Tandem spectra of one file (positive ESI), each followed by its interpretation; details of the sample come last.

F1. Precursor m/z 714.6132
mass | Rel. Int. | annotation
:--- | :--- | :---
696.7246 | 100.0 | 
369.3499 | 88.5 | C27H45+
697.6477 | 60.5 | 
679.6987 | 18.2 | 
651.4814 | 15.7 | 
695.7443 | 13.9 | 
615.5211 | 13.5 | 
656.7074 | 12.1 | 
633.5027 | 11.0 | 
441.4667 | 10.5 | C29H61O2+
654.7972 | 9.5 | 
669.4681 | 8.5 | 
679.0337 | 8.2 | 
551.6190 | 7.8 | 
365.2919 | 6.8 | 
259.2246 | 6.7 | 
587.7667 | 6.3 | 
533.4482 | 6.0 | 
Assignment: Fragments are those of a cholesteryl ester. Mass fits CE 22:6, C49H76O2, as [M+NH4]+. Observed at 70.9 min.

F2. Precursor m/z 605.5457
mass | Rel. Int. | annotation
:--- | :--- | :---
605.5473 | 100.0 | precursor
95.0853 | 85.8 | C7H11+
109.1008 | 60.0 | C8H13+
97.1009 | 47.5 | C7H13+
135.1163 | 35.6 | C10H15+
121.1007 | 35.4 | C9H13+
123.1163 | 28.9 | C9H15+
265.2514 | 26.4 | C18H33O+
111.1164 | 24.7 | C8H15+
149.1319 | 17.0 | C11H17+
247.2409 | 13.7 | C18H31+
137.1319 | 13.2 | C10H17+
107.0852 | 10.8 | C8H11+
93.0696 | 10.4 | C7H9+
267.2672 | 9.5 | C18H35O+
151.1475 | 8.5 | C11H19+
165.1630 | 6.9 | C12H21+
163.1474 | 6.5 | C12H19+
Assignment: The ion is C39H73O4+. Likely class: Glycerolipids. Observed at 71.7 min.

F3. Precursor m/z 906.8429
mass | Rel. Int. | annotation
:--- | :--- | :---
605.5476 | 100.0 | C39H73O4+
607.5631 | 47.5 | C39H75O4+
95.0853 | 13.1 | C7H11+
109.1008 | 10.7 | C8H13+
97.1009 | 9.3 | C7H13+
265.2514 | 9.2 | C18H33O+
633.5784 | 8.1 | C41H77O4+
267.2672 | 6.5 | C18H35O+
577.5163 | 6.4 | C37H69O4+
123.1163 | 5.8 | C9H15+
111.1164 | 4.4 | C8H15+
135.1162 | 4.3 | C10H15+
121.1007 | 4.2 | C9H13+
341.3038 | 3.7 | 
137.1320 | 3.3 | 
247.2411 | 2.6 | 
151.1474 | 2.2 | 
149.1318 | 2.1 | 
Assignment: Level 3: TG 54:1 | C57H108O6 | [M+NH4]+. Observed at 72.2 min.

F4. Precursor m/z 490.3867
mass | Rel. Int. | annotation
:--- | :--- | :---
391.2716 | 100.0 | C23H37NO4+•
472.3771 | 67.5 | C30H50NO3+ (loss of H2O)
445.3549 | 51.9 | C28H47NO3+•
473.3279 | 38.1 | 
430.3835 | 14.5 | 
427.3442 | 13.8 | C28H45NO2+•
455.3017 | 12.3 | 
454.5493 | 10.2 | 
432.3800 | 8.5 | C28H50NO2+ (loss of C2H2O2)
360.2409 | 7.6 | 
439.2978 | 7.3 | 
448.2238 | 5.7 | 
419.1258 | 5.5 | 
375.1615 | 5.4 | 
433.4231 | 4.9 | 
482.0334 | 4.9 | 
285.0887 | 4.6 | 
447.0562 | 4.5 | 
Assignment: The ion is C30H52NO4+. Observed at 75.4 min.

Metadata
Organism: Mus musculus
Acquired on: LTQ Orbitrap Velos Pro
Method: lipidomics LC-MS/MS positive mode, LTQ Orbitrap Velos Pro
Material: lung
Time: 2 days
Dataset: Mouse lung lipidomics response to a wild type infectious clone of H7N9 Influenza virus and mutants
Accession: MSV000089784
